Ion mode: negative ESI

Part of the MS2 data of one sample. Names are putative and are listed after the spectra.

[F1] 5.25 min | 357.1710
{mz:73.029 int:3 C3H5O2- | mz:117.019 int:19 C4H5O4- | mz:197.134 int:10 C15H17- | mz:213.165 int:15 C16H21- | mz:253.160 int:10 C18H21O- | mz:257.155 int:20 C17H21O2- | mz:269.191 int:8 C19H25O- | mz:313.181 int:2 C20H25O3- | mz:357.171 int:100 precursor}
[F2] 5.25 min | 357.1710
{mz:117.019 int:16 C4H5O4- | mz:197.134 int:7 C15H17- | mz:213.165 int:13 C16H21- | mz:253.160 int:9 C18H21O- | mz:257.155 int:16 C17H21O2- | mz:269.191 int:7 C19H25O- | mz:281.249 int:8 | mz:327.255 int:3 | mz:357.170 int:100 precursor}
[F3] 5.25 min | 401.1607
{mz:73.029 int:6 C3H5O2- | mz:117.019 int:37 C4H5O4- | mz:197.134 int:8 C15H17- | mz:213.165 int:27 C16H21- | mz:253.160 int:7 C18H21O- | mz:257.155 int:16 C17H21O2- | mz:269.191 int:7 C19H25O- | mz:357.171 int:100 C21H25O5- | mz:401.161 int:23 precursor}
[F4] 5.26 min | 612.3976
{mz:88.041 int:10 C3H6NO2- | mz:98.025 int:1 C4H4NO2- | mz:115.051 int:1 C4H7N2O2- | mz:115.088 int:2 C5H11N2O- | mz:129.067 int:2 C5H9N2O2- | mz:154.099 int:2 C7H12N3O- | mz:159.078 int:4 C6H11N2O3- | mz:165.103 int:1 C9H13N2O- | mz:172.109 int:2 C7H14N3O2- | mz:182.129 int:1 C9H16N3O- | mz:196.109 int:5 C9H14N3O2- | mz:200.140 int:1 C9H18N3O2- | mz:210.125 int:7 C10H16N3O2- | mz:214.120 int:3 C9H16N3O3- | mz:228.135 int:3 C10H18N3O3- | mz:228.171 int:2 C11H22N3O2- | mz:272.162 int:1 C12H22N3O4- | mz:295.178 int:3 C14H23N4O3- | mz:313.188 int:8 C14H25N4O4- | mz:327.241 int:2 C16H31N4O3- | mz:371.230 int:1 C17H31N4O5- | mz:382.209 int:1 C17H28N5O5- | mz:428.252 int:1 C19H34N5O6- | mz:441.309 int:3 C22H41N4O5- | mz:470.262 int:4 C21H36N5O7- | mz:484.278 int:5 C22H38N5O7- | mz:566.357 int:21 C28H48N5O7- | mz:594.389 int:1 C30H52N5O7- | mz:612.398 int:100 precursor}
[F5] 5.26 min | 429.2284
{mz:71.014 int:1 C3H3O2- | mz:341.211 int:2 | mz:341.249 int:6 C23H33O2- | mz:357.207 int:6 C22H29O4- | mz:359.223 int:19 C22H31O4- | mz:367.230 int:1 | mz:373.201 int:3 C22H29O5- | mz:385.241 int:1 | mz:401.234 int:11 C24H33O5- | mz:411.218 int:4 C25H31O5- | mz:429.229 int:100 precursor}
[F6] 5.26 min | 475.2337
{mz:359.223 int:4 C22H31O4- | mz:367.228 int:5 C24H31O3- | mz:429.228 int:100 C25H33O6- | mz:475.233 int:19 precursor}
[F7] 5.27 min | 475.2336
{mz:67.019 int:24 C4H3O- | mz:71.014 int:4 | mz:315.195 int:4 | mz:357.207 int:5 C22H29O4- | mz:359.224 int:9 | mz:367.231 int:3 | mz:429.228 int:100 C25H33O6- | mz:433.217 int:6 | mz:475.232 int:7 precursor}
[F8] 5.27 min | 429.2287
{mz:67.019 int:2 C4H3O- | mz:71.014 int:1 C3H3O2- | mz:82.961 int:1 | mz:341.211 int:2 | mz:341.249 int:7 C23H33O2- | mz:357.206 int:5 | mz:359.223 int:20 C22H31O4- | mz:367.230 int:3 | mz:373.202 int:2 C22H29O5- | mz:385.242 int:1 | mz:401.234 int:11 C24H33O5- | mz:411.218 int:4 C25H31O5- | mz:429.229 int:100 precursor}
[F9] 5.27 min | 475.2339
{mz:359.222 int:7 C22H31O4- | mz:401.237 int:5 | mz:429.228 int:100 C25H33O6- | mz:475.233 int:24 precursor}
[F10] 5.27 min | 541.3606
{mz:73.041 int:3 C2H5N2O- | mz:88.040 int:13 C3H6NO2- | mz:97.041 int:1 C4H5N2O- | mz:115.051 int:12 C4H7N2O2- | mz:140.072 int:1 C7H10NO2- | mz:157.134 int:1 | mz:194.119 int:1 C11H16NO2- | mz:196.110 int:1 C9H14N3O2- | mz:201.125 int:2 C9H17N2O3- | mz:239.177 int:1 C13H23N2O2- | mz:256.203 int:2 C13H26N3O2- | mz:257.187 int:1 C13H25N2O3- | mz:300.193 int:1 C14H26N3O4- | mz:313.225 int:1 C15H29N4O3- | mz:357.215 int:1 C16H29N4O5- | mz:399.225 int:8 C18H31N4O6- | mz:495.249 int:1 | mz:523.350 int:1 C27H47N4O6- | mz:541.361 int:100 precursor}
[F11] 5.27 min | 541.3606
{mz:73.041 int:2 C2H5N2O- | mz:88.040 int:15 C3H6NO2- | mz:115.051 int:9 C4H7N2O2- | mz:129.067 int:5 C5H9N2O2- | mz:201.125 int:2 C9H17N2O3- | mz:256.203 int:2 C13H26N3O2- | mz:399.225 int:4 C18H31N4O6- | mz:413.241 int:4 C19H33N4O6- | mz:541.361 int:100 precursor}
[F12] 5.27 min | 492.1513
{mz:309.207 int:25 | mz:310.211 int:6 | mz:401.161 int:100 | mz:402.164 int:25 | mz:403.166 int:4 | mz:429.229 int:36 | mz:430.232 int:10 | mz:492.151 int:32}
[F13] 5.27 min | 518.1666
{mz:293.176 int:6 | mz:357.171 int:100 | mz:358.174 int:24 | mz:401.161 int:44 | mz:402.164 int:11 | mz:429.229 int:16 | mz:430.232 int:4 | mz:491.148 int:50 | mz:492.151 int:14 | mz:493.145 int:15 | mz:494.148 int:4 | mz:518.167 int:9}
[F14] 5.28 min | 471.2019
{mz:325.181 int:11 C21H25O3- | mz:351.197 int:15 C23H27O3- | mz:367.191 int:42 C23H27O4- | mz:395.187 int:28 C24H27O5- | mz:399.217 int:12 C24H31O5- | mz:427.216 int:15 | mz:471.203 int:100 precursor}
[F15] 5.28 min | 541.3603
{mz:73.040 int:14 C2H5N2O- | mz:88.040 int:49 C3H6NO2- | mz:115.051 int:10 C4H7N2O2- | mz:129.067 int:6 C5H9N2O2- | mz:157.134 int:8 C8H17N2O- | mz:256.203 int:9 C13H26N3O2- | mz:399.225 int:9 C18H31N4O6- | mz:413.241 int:7 C19H33N4O6- | mz:453.190 int:4 | mz:541.361 int:100 precursor}
[F16] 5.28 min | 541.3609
{mz:73.041 int:3 C2H5N2O- | mz:88.040 int:16 C3H6NO2- | mz:97.041 int:1 C4H5N2O- | mz:98.025 int:1 | mz:115.052 int:16 C4H7N2O2- | mz:140.072 int:2 C7H10NO2- | mz:157.135 int:1 C8H17N2O- | mz:194.119 int:1 C11H16NO2- | mz:196.109 int:1 C9H14N3O2- | mz:201.125 int:2 C9H17N2O3- | mz:211.145 int:1 | mz:214.120 int:1 | mz:239.177 int:1 C13H23N2O2- | mz:256.203 int:3 C13H26N3O2- | mz:257.187 int:1 C13H25N2O3- | mz:266.187 int:1 C14H24N3O2- | mz:300.193 int:1 C14H26N3O4- | mz:313.225 int:2 C15H29N4O3- | mz:357.215 int:1 C16H29N4O5- | mz:399.225 int:8 C18H31N4O6- | mz:495.250 int:1 | mz:523.351 int:1 C27H47N4O6- | mz:541.362 int:100 precursor}
[F17] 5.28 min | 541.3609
{mz:61.988 int:1 | mz:73.041 int:2 C2H5N2O- | mz:88.040 int:13 C3H6NO2- | mz:115.051 int:9 C4H7N2O2- | mz:129.067 int:5 C5H9N2O2- | mz:140.072 int:1 C7H10NO2- | mz:201.125 int:2 C9H17N2O3- | mz:256.203 int:3 C13H26N3O2- | mz:313.226 int:1 | mz:399.225 int:5 C18H31N4O6- | mz:413.241 int:3 C19H33N4O6- | mz:453.190 int:1 | mz:541.361 int:100 precursor}
[F18] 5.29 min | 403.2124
{mz:57.034 int:2 C3H5O- | mz:241.160 int:1 C17H21O- | mz:243.139 int:2 C16H19O2- | mz:281.191 int:2 C20H25O- | mz:283.171 int:1 C19H23O2- | mz:285.150 int:8 C18H21O3- | mz:285.187 int:1 C19H25O2- | mz:301.182 int:1 C19H25O3- | mz:313.144 int:3 C19H21O4- | mz:325.181 int:4 C21H25O3- | mz:327.196 int:1 C21H27O3- | mz:329.176 int:5 C20H25O4- | mz:343.192 int:11 C21H27O4- | mz:353.176 int:2 C22H25O4- | mz:357.172 int:1 C21H25O5- | mz:371.186 int:22 C22H27O5- | mz:403.213 int:100 precursor}

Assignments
F1 (357.1710): The ion is C21H25O5-.
F2 (357.1710): The ion is C21H25O5-.
F3 (401.1607): The ion is C22H25O7-. Confidence 0.96.
F4 (612.3976): Ion formula probably C30H54N5O8-.
F5 (429.2284): The ion is C25H33O6-. Confidence 1.00.
F6 (475.2337): The ion is C26H35O8-.
F7 (475.2336): The ion is C26H35O8-.
F8 (429.2287): The ion is C25H33O6-.
F9 (475.2339): The ion is C26H35O8-.
F10 (541.3606): C27H49N4O7-; most likely C27H50N4O7 as [M-H]-. No structure assigned.
F11 (541.3606): C27H49N4O7-; most likely C27H50N4O7 as [M-H]-. No structure assigned.
F12 (492.1513): Unassigned.
F13 (518.1666): Not annotated.
F14 (471.2019): The ion is C26H31O8-. Confidence 0.97.
F15 (541.3603): C27H49N4O7-; most likely C27H50N4O7 as [M-H]-. No structure assigned. Confidence 0.96.
F16 (541.3609): C27H49N4O7-; most likely C27H50N4O7 as [M-H]-. No structure assigned. Confidence 0.94.
F17 (541.3609): The ion is C27H49N4O7-.
F18 (403.2124): The ion is C23H31O6-. Confidence 1.00.
